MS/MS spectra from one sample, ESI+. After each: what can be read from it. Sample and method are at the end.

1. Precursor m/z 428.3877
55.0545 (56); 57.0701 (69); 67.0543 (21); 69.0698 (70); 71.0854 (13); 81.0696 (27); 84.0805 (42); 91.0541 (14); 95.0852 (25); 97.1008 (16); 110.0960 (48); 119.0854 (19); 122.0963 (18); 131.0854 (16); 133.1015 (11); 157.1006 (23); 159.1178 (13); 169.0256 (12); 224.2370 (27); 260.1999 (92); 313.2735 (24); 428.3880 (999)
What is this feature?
Composition C29H50NO+; not identified further. Estimated probability 0.91. Energy setting: 27.5.
Assigned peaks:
  428.3880 C29H50NO+ precursor
  260.1999 C17H26NO+
  224.2370 C15H30N+
  157.1006 C12H13+
  133.1015 C10H13+
  131.0854 C10H11+
  122.0963 C8H12N+
  119.0854 C9H11+
  110.0960 C7H12N+
  97.1008 C7H13+
  95.0852 C7H11+
  91.0541 C7H7+
  84.0805 C5H10N+
  81.0696 C6H9+
  71.0854 C5H11+
  69.0698 C5H9+
  67.0543 C5H7+
  57.0701 C4H9+
  55.0545 C4H7+

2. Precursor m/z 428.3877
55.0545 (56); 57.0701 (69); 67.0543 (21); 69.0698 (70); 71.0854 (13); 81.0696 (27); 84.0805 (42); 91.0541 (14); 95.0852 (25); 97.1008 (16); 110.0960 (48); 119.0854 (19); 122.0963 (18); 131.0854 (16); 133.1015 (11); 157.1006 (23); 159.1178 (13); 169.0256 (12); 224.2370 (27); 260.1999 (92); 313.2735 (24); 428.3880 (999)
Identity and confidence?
Composition C29H50NO+; not identified further. Estimated probability 0.91. Energy setting: 27.5.
Assigned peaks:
  428.3880 C29H50NO+ precursor
  260.1999 C17H26NO+
  224.2370 C15H30N+
  157.1006 C12H13+
  133.1015 C10H13+
  131.0854 C10H11+
  122.0963 C8H12N+
  119.0854 C9H11+
  110.0960 C7H12N+
  97.1008 C7H13+
  95.0852 C7H11+
  91.0541 C7H7+
  84.0805 C5H10N+
  81.0696 C6H9+
  71.0854 C5H11+
  69.0698 C5H9+
  67.0543 C5H7+
  57.0701 C4H9+
  55.0545 C4H7+

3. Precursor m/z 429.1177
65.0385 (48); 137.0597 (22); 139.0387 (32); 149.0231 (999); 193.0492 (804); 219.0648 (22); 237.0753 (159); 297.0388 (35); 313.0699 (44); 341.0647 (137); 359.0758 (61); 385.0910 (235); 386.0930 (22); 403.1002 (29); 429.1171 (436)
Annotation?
Composition C22H21O9+; not identified further. Likely class: Carboxylic acids and derivatives. Estimated probability 0.95. Energy setting: 27.5.
Assigned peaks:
  429.1171 C22H21O9+ precursor
  385.0910 C20H17O8+ (loss of C2H4O)
  359.0758 C18H15O8+ (loss of C4H6O)
  341.0647 C18H13O7+ (loss of C4H8O2)
  313.0699 C17H13O6+
  237.0753 C12H13O5+
  193.0492 C10H9O4+
  149.0231 C8H5O3+
  65.0385 C5H5+

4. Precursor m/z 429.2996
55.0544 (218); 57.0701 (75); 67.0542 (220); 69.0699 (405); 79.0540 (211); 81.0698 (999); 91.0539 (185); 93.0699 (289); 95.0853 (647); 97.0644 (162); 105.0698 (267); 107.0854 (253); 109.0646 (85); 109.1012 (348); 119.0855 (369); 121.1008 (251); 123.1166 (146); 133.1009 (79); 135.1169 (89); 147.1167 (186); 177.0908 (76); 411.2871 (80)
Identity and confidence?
Composition C27H41O4+; not identified further. Estimated probability 1.00. Energy setting: 27.5.
Assigned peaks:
  177.0908 C11H13O2+
  147.1167 C11H15+
  135.1169 C10H15+
  133.1009 C10H13+
  123.1166 C9H15+
  121.1008 C9H13+
  119.0855 C9H11+
  109.1012 C8H13+
  109.0646 C7H9O+
  107.0854 C8H11+
  105.0698 C8H9+
  97.0644 C6H9O+
  95.0853 C7H11+
  93.0699 C7H9+
  91.0539 C7H7+
  81.0698 C6H9+
  79.0540 C6H7+
  69.0699 C5H9+
  67.0542 C5H7+
  57.0701 C4H9+
  55.0544 C4H7+

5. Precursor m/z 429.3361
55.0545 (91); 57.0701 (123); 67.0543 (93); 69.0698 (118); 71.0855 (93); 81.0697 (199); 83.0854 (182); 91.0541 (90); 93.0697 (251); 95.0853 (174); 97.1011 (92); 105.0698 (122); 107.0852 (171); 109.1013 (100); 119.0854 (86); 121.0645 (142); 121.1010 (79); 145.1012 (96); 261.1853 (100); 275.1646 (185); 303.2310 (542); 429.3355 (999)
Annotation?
Ion C28H45O3+; neutral C28H44O3, RDBE 7; structure open. Energy setting: 27.5.
Assigned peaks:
  429.3355 C28H45O3+ precursor
  303.2310 C20H31O2+
  275.1646 C17H23O3+
  261.1853 C17H25O2+
  145.1012 C11H13+
  121.1010 C9H13+
  121.0645 C8H9O+
  119.0854 C9H11+
  109.1013 C8H13+
  107.0852 C8H11+
  105.0698 C8H9+
  97.1011 C7H13+
  95.0853 C7H11+
  93.0697 C7H9+
  91.0541 C7H7+
  83.0854 C6H11+
  81.0697 C6H9+
  71.0855 C5H11+
  69.0698 C5H9+
  67.0543 C5H7+
  57.0701 C4H9+
  55.0545 C4H7+

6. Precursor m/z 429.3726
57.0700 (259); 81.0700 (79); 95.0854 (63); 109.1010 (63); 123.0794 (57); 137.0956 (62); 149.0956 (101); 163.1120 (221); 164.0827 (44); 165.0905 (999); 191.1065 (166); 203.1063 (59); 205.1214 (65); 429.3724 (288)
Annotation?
Composition C29H49O2+; not identified further. Likely class: Prenol lipids. Estimated probability 0.98. Energy setting: 27.5.
Chance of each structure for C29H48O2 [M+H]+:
  Cc1c(C)c2c(c(C)c1O)CCC(C)(C=CCC(C)CCCC(C)CCCC(C)C)O2: 0.26
  something else: 0.74
Assigned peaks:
  429.3724 C29H49O2+ precursor
  205.1214 C13H17O2+
  203.1063 C13H15O2+
  191.1065 C12H15O2+
  165.0905 C10H13O2+
  163.1120 C11H15O+
  149.0956 C10H13O+
  137.0956 C9H13O+
  123.0794 C8H11O+
  109.1010 C8H13+
  95.0854 C7H11+
  81.0700 C6H9+
  57.0700 C4H9+

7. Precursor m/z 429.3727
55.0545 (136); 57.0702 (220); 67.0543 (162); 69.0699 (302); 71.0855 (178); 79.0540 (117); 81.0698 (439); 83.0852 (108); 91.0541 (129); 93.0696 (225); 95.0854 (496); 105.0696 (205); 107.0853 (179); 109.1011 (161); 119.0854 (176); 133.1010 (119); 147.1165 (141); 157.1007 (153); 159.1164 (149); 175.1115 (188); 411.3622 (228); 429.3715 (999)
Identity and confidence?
Likely formula C29H48O2 ([M+H]+, ion C29H49O2+). Likely class: Steroids and steroid derivatives. Estimated probability 0.95. Energy setting: 27.5.
Chance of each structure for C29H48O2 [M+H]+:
  CCC(CCC(C)C1CCC2C3C(=O)C=C4CC(O)CCC4(C)C3CCC12C)C(C)C: 0.46
  Stigmastane-3,6-dione, CCC(CCC(C)C1CCC2C3CC(=O)C4CC(=O)CCC4(C)C3CCC12C)C(C)C: 0.08
  CCC(CCC(C)C1CCC2C3C(C=O)=C4CC(O)CCC4(C)C3CCC12C)C(C)C: 0.04
  CCC(CCC(C)C1CCC2C3C(=O)C(=O)C4CCCCC4(C)C3CCC12C)C(C)C: 0.03
  something else: 0.39
Assigned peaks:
  429.3715 C29H49O2+ precursor
  411.3622 C29H47O+ (loss of H2O)
  175.1115 C12H15O+
  159.1164 C12H15+
  157.1007 C12H13+
  147.1165 C11H15+
  133.1010 C10H13+
  119.0854 C9H11+
  109.1011 C8H13+
  107.0853 C8H11+
  105.0696 C8H9+
  95.0854 C7H11+
  93.0696 C7H9+
  91.0541 C7H7+
  83.0852 C6H11+
  81.0698 C6H9+
  79.0540 C6H7+
  71.0855 C5H11+
  69.0699 C5H9+
  67.0543 C5H7+
  57.0702 C4H9+
  55.0545 C4H7+

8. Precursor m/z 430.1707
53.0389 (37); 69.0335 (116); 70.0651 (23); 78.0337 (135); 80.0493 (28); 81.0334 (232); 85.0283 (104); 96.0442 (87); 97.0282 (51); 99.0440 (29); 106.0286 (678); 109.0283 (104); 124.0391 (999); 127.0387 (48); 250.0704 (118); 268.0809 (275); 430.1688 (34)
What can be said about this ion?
Best ion formula, uncertain: C19H28NO10+. Estimated probability 0.81. Energy setting: 27.5.
Assigned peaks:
  430.1688 C19H28NO10+ precursor
  268.0809 C12H14NO6+
  250.0704 C12H12NO5+
  127.0387 C6H7O3+
  124.0391 C6H6NO2+
  109.0283 C6H5O2+
  106.0286 C6H4NO+
  97.0282 C5H5O2+
  96.0442 C5H6NO+
  85.0283 C4H5O2+
  81.0334 C5H5O+
  78.0337 C5H4N+
  69.0335 C4H5O+

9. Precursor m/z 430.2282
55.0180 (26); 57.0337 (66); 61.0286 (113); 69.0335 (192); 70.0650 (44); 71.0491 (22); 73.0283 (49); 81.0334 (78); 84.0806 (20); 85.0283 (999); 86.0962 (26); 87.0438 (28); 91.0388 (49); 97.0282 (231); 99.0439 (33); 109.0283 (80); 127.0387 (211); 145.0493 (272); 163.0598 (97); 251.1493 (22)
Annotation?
Likely formula C17H32O11 ([M+NH4]+, ion C17H36NO11+). Likely class: Fatty Acyls. Estimated probability 0.90. Energy setting: 27.5.
Chance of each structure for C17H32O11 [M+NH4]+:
  CCCCCOC1OC(CO)C(OC2OC(CO)C(O)C(O)C2O)C(O)C1O: 0.06
  CCCC(C)OC1OC(COC2OC(CO)C(O)C(O)C2O)C(O)C(O)C1O: 0.04
  Isopentyl gentiobioside, CC(C)CCOC1OC(COC2OC(CO)C(O)C(O)C2O)C(O)C(O)C1O: 0.03
  something else: 0.87
Assigned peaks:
  163.0598 C6H11O5+
  145.0493 C6H9O4+
  127.0387 C6H7O3+
  109.0283 C6H5O2+
  97.0282 C5H5O2+
  91.0388 C3H7O3+
  85.0283 C4H5O2+
  81.0334 C5H5O+
  73.0283 C3H5O2+
  69.0335 C4H5O+
  61.0286 C2H5O2+
  57.0337 C3H5O+

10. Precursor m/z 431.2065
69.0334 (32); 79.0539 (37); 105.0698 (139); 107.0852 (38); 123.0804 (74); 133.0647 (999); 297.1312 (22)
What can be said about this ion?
Likely formula C24H30O7 ([M+H]+, ion C24H31O7+). Likely class: Benzene and substituted derivatives. Estimated probability 0.90. Energy setting: 27.5.
Assigned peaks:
  133.0647 C9H9O+
  123.0804 C8H11O+
  105.0698 C8H9+

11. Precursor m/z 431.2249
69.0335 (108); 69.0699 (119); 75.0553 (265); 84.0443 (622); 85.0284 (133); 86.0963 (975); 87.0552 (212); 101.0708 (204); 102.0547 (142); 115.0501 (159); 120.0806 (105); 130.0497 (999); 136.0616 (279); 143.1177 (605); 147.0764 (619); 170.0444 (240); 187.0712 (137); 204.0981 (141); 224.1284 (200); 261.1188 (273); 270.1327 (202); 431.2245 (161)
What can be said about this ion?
Likely formula C17H30N6O7 ([M+H]+, ion C17H31N6O7+). Likely class: Polypeptides. Estimated probability 0.96. Energy setting: 27.5.
Chance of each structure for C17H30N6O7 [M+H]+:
  CC(C)CC(NC(=O)CN)C(=O)NCC(=O)NCC(=O)NC(CCC(N)=O)C(=O)O (in silico): 0.10
  something else: 0.90
Assigned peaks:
  431.2245 C17H31N6O7+ precursor
  270.1327 C13H20NO5+
  261.1188 C9H17N4O5+
  224.1284 C12H18NO3+
  204.0981 C7H14N3O4+
  187.0712 C7H11N2O4+
  170.0444 C7H8NO4+
  147.0764 C5H11N2O3+
  143.1177 C7H15N2O+
  136.0616 C5H6N5+
  130.0497 C5H8NO3+
  120.0806 C8H10N+
  115.0501 C4H7N2O2+
  102.0547 C4H8NO2+
  101.0708 C4H9N2O+
  87.0552 C3H7N2O+
  86.0963 C5H12N+
  85.0284 C4H5O2+
  84.0443 C4H6NO+
  75.0553 C2H7N2O+
  69.0699 C5H9+
  69.0335 C4H5O+

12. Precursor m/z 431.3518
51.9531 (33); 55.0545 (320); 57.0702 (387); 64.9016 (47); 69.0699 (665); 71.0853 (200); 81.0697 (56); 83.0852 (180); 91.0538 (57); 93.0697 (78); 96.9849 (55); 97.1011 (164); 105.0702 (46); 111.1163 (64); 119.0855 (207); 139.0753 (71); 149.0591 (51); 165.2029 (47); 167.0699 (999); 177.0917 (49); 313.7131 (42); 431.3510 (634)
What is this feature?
Composition C28H47O3+; not identified further. Estimated probability 0.99. Energy setting: 27.5.
Assigned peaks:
  431.3510 C28H47O3+ precursor
  177.0917 C11H13O2+
  167.0699 C9H11O3+
  149.0591 C9H9O2+
  139.0753 C8H11O2+
  119.0855 C9H11+
  111.1163 C8H15+
  105.0702 C8H9+
  97.1011 C7H13+
  93.0697 C7H9+
  91.0538 C7H7+
  83.0852 C6H11+
  81.0697 C6H9+
  71.0853 C5H11+
  69.0699 C5H9+
  57.0702 C4H9+
  55.0545 C4H7+

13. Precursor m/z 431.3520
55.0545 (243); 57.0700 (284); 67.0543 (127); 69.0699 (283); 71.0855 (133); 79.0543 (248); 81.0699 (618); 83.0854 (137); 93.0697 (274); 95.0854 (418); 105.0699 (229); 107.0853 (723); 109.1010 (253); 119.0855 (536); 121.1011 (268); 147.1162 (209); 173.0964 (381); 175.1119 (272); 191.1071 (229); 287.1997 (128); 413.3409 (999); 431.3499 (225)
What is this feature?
Composition C28H47O3+; not identified further. Estimated probability 0.99. Energy setting: 27.5.
Assigned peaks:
  431.3499 C28H47O3+ precursor
  413.3409 C28H45O2+ (loss of H2O)
  287.1997 C19H27O2+
  191.1071 C12H15O2+
  175.1119 C12H15O+
  173.0964 C12H13O+
  147.1162 C11H15+
  121.1011 C9H13+
  119.0855 C9H11+
  109.1010 C8H13+
  107.0853 C8H11+
  105.0699 C8H9+
  95.0854 C7H11+
  93.0697 C7H9+
  83.0854 C6H11+
  81.0699 C6H9+
  79.0543 C6H7+
  71.0855 C5H11+
  69.0699 C5H9+
  67.0543 C5H7+
  57.0700 C4H9+
  55.0545 C4H7+

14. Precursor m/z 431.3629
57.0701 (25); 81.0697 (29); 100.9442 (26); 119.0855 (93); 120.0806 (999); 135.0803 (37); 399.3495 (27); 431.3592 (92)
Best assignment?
Likely formula C27H46N2O2 ([M+H]+, ion C27H47N2O2+). Likely class: Carboxylic acids and derivatives. Estimated probability 0.74. Energy setting: 27.5.
Chance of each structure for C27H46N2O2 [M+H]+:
  N-[(2S)-2-amino-3-phenylpropanoyl]octadecanamide, CCCCCCCCCCCCCCCCCC(=O)NC(=O)C(N)Cc1ccccc1: 0.34
  N-[(2S)-1-amino-1-oxo-3-phenylpropan-2-yl]octadecanamide, CCCCCCCCCCCCCCCCCC(=O)NC(Cc1ccccc1)C(N)=O: 0.23
  something else: 0.43
Assigned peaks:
  431.3592 C27H47N2O2+ precursor
  120.0806 C8H10N+
  119.0855 C9H11+

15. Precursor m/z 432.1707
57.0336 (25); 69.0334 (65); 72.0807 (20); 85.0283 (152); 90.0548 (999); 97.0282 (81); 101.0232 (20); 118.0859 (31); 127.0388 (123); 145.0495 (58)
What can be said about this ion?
Precursor ion composition C15H30NO13+; no structure assigned. Energy setting: 27.5.
Assigned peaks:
  145.0495 C6H9O4+
  127.0388 C6H7O3+
  97.0282 C5H5O2+
  85.0283 C4H5O2+
  69.0334 C4H5O+

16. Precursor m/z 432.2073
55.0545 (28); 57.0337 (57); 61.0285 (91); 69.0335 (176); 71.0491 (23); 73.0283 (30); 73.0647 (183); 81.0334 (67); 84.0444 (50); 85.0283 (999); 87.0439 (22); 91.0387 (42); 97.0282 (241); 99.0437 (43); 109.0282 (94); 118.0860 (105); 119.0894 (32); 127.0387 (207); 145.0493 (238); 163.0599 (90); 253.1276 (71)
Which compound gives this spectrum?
Composition C16H34NO12+; not identified further. Estimated probability 0.99. Energy setting: 27.5.
Assigned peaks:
  253.1276 C10H21O7+
  163.0599 C6H11O5+
  145.0493 C6H9O4+
  127.0387 C6H7O3+
  109.0282 C6H5O2+
  99.0437 C5H7O2+
  97.0282 C5H5O2+
  91.0387 C3H7O3+
  85.0283 C4H5O2+
  81.0334 C5H5O+
  73.0647 C4H9O+
  69.0335 C4H5O+
  61.0285 C2H5O2+
  57.0337 C3H5O+

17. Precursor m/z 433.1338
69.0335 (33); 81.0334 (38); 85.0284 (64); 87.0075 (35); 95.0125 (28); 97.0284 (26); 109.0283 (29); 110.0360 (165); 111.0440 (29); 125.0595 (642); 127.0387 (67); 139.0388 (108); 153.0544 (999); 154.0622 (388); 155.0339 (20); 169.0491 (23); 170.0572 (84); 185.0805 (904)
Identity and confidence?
Likely formula C18H24O12 ([M+H]+, ion C18H25O12+). Estimated probability 0.97. Energy setting: 27.5.
Assigned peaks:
  185.0805 C9H13O4+
  154.0622 C8H10O3+•
  153.0544 C8H9O3+
  139.0388 C7H7O3+
  127.0387 C6H7O3+
  125.0595 C7H9O2+
  110.0360 C6H6O2+•
  85.0284 C4H5O2+

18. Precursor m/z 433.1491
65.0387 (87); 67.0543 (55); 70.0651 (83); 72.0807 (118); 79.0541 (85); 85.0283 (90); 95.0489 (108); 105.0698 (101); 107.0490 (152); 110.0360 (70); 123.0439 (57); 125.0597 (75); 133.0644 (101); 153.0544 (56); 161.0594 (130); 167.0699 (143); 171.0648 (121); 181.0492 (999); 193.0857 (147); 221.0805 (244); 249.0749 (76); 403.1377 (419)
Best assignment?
Likely formula C22H24O9 ([M+H]+, ion C22H25O9+). Estimated probability 0.82. Energy setting: 27.5.
Chance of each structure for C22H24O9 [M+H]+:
  C=C(C(=O)c1cc(OC)c(O)c(OC)c1)C(CO)C(=O)c1cc(OC)c(O)c(OC)c1: 0.18
  COc1cc(C2OC(=O)C3C(c4cc(OC)c(O)c(OC)c4)OCC23)cc(OC)c1O (in silico): 0.09
  something else: 0.73
Assigned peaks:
  403.1377 C21H23O8+ (loss of CH2O)
  249.0749 C13H13O5+
  221.0805 C12H13O4+
  193.0857 C11H13O3+
  181.0492 C9H9O4+
  171.0648 C8H11O4+
  167.0699 C9H11O3+
  161.0594 C10H9O2+
  153.0544 C8H9O3+
  133.0644 C9H9O+
  125.0597 C7H9O2+
  123.0439 C7H7O2+
  107.0490 C7H7O+
  105.0698 C8H9+
  95.0489 C6H7O+
  85.0283 C4H5O2+
  79.0541 C6H7+
  67.0543 C5H7+
  65.0387 C5H5+

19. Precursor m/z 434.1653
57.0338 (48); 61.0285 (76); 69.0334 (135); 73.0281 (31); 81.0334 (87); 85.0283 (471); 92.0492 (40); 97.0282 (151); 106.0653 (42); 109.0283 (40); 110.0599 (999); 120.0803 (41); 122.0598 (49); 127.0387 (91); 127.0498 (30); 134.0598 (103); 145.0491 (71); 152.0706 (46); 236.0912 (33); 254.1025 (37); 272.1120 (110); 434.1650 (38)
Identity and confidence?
Composition C18H28NO11+; not identified further. Estimated probability 1.00. Energy setting: 27.5.
Assigned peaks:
  434.1650 C18H28NO11+ precursor
  272.1120 C12H18NO6+
  152.0706 C8H10NO2+
  145.0491 C6H9O4+
  134.0598 C8H8NO+
  127.0387 C6H7O3+
  122.0598 C7H8NO+
  120.0803 C8H10N+
  110.0599 C6H8NO+
  109.0283 C6H5O2+
  106.0653 C7H8N+
  97.0282 C5H5O2+
  92.0492 C6H6N+
  85.0283 C4H5O2+
  81.0334 C5H5O+
  69.0334 C4H5O+
  61.0285 C2H5O2+
  57.0338 C3H5O+

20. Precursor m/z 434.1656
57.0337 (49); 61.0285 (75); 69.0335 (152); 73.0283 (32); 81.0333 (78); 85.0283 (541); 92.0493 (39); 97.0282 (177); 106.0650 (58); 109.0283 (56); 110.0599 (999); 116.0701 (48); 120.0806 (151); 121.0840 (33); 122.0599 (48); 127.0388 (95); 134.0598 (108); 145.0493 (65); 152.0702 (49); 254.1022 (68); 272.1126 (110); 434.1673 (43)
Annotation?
Composition C18H28NO11+; not identified further. Estimated probability 1.00. Energy setting: 27.5.
Assigned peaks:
  434.1673 C18H28NO11+ precursor
  272.1126 C12H18NO6+
  254.1022 C12H16NO5+
  152.0702 C8H10NO2+
  145.0493 C6H9O4+
  134.0598 C8H8NO+
  127.0388 C6H7O3+
  122.0599 C7H8NO+
  120.0806 C8H10N+
  116.0701 C5H10NO2+
  110.0599 C6H8NO+
  109.0283 C6H5O2+
  106.0650 C7H8N+
  97.0282 C5H5O2+
  85.0283 C4H5O2+
  81.0333 C5H5O+
  69.0335 C4H5O+
  61.0285 C2H5O2+
  57.0337 C3H5O+

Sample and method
Organism listed for the study: Triticum aestivum
MS platform: Q Exactive
Project: Reference metabolome of Triticum aestivum, several tissues, redundant spectra removed
